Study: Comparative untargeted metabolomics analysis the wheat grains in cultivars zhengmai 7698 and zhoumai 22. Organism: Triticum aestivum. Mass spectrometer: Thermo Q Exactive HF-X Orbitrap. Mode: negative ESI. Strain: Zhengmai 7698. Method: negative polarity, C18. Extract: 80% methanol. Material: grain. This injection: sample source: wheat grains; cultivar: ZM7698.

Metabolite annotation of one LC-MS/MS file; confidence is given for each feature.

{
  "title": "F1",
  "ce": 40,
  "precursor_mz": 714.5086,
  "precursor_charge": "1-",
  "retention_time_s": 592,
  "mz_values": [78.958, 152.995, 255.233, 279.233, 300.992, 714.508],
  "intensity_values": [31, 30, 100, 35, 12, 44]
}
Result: [M-H]- of PE 16:0_18:2, C39H74NO8P (rule-based lipid annotation).
Peak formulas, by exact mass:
- 78.958 O3P-
- 152.995 C3H6O5P-
- 714.508 C39H73NO8P- (precursor)

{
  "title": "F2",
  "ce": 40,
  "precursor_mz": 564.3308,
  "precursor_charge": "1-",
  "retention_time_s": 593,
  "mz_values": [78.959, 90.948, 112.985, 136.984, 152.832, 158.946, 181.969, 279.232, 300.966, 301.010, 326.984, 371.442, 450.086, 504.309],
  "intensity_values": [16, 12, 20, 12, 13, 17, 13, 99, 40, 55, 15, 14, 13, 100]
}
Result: [M+HCOO]- of LPC 18:2, C26H50NO7P (rule-based lipid annotation). Double-bond position and branching are not determined.
Peak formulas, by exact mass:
- 78.959 O3P-

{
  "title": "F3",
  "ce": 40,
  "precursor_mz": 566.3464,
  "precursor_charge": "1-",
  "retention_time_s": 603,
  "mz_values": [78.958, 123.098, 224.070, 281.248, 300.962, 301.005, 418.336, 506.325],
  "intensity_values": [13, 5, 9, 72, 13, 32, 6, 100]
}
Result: Lipid: LPC 18:1 (C26H52NO7P, [M+HCOO]-). Double-bond position and branching are not determined.
Peak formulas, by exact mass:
- 78.958 O3P-
- 224.070 C14H10NO2-

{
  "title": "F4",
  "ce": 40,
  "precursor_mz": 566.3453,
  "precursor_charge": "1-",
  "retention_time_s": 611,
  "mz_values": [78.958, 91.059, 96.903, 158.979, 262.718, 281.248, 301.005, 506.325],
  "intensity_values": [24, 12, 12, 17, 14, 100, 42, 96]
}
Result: LPC 18:1, C26H52NO7P, [M+HCOO]-; lysophosphatidylcholine by its class-specific fragments.
Peak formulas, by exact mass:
- 78.958 O3P-
- 158.979 C4HNO6-•

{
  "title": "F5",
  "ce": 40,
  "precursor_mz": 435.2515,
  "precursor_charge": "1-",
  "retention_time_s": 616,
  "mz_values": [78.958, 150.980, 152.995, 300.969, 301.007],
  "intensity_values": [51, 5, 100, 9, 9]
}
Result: Likely formula C21H41O7P ([M-H]-, ion C21H40O7P-). Class: Glycerophospholipids. Confidence 0.99.
Peak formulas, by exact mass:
- 78.958 O3P-
- 152.995 C3H6O5P-

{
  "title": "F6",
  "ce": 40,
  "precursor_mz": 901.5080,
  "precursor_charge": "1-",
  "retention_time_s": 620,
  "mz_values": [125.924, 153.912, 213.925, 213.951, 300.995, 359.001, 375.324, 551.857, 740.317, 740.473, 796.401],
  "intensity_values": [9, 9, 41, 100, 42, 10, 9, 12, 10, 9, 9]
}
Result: Lipid PI 34:2 (C43H79O13P, [M-H+HCOONa]-); chains and positions are not fixed. This ion alone may not settle the call. Confidence 0.92.
Peak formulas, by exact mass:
- 375.324 C25H43O2-

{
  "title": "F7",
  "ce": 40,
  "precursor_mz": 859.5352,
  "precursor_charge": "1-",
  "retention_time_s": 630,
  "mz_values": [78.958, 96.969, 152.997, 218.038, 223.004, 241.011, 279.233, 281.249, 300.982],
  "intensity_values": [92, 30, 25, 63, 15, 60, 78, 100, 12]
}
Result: [M-H]- of PI 18:1_18:2, C45H81O13P (rule-based lipid annotation).
Peak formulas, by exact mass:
- 78.958 O3P-
- 96.969 H2O4P-

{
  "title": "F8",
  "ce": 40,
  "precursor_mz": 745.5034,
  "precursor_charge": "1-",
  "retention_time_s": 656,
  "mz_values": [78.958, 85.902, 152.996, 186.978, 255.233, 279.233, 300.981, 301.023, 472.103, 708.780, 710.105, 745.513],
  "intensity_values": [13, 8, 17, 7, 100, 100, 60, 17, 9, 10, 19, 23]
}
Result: [M-H]- of PG 16:0_18:2, C40H75O10P (rule-based lipid annotation). Chain lengths come from the fragments; sn-positions and double-bond positions are open.
Peak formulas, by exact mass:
- 78.958 O3P-
- 186.978 C6H4O5P-

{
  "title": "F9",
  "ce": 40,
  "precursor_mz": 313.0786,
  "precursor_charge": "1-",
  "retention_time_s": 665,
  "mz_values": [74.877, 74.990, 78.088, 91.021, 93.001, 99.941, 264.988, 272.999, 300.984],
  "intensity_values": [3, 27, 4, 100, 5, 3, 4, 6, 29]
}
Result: No annotation.

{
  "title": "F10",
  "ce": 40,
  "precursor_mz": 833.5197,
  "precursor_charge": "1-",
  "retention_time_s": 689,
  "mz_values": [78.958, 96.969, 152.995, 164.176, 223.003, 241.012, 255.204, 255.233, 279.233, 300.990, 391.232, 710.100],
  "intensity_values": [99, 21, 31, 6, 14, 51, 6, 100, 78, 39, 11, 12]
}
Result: Fragments are those of a phosphatidylinositol. Mass fits PI 16:0_18:2, C43H79O13P, as [M-H]-.
Peak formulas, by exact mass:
- 78.958 O3P-
- 96.969 H2O4P-
- 152.995 C3H6O5P-
- 391.232 C19H35O8-

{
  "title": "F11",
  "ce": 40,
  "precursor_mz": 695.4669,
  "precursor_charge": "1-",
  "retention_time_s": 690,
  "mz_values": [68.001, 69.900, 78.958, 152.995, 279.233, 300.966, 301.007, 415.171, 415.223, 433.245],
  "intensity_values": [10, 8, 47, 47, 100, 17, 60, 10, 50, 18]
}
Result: Level 3: PA 18:2_18:2 | C39H69O8P | [M-H]-.
Peak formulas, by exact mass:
- 78.958 O3P-
- 152.995 C3H6O5P-
- 415.223 C21H36O6P-

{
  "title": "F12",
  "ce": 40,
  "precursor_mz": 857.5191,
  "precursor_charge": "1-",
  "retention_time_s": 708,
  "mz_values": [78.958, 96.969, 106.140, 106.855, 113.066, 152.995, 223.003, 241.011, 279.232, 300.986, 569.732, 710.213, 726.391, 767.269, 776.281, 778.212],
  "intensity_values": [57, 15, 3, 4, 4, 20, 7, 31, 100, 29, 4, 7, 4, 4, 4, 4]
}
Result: Level 3: PI 18:2_18:2 | C45H79O13P | [M-H]-.
Peak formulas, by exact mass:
- 78.958 O3P-
- 96.969 H2O4P-
- 152.995 C3H6O5P-
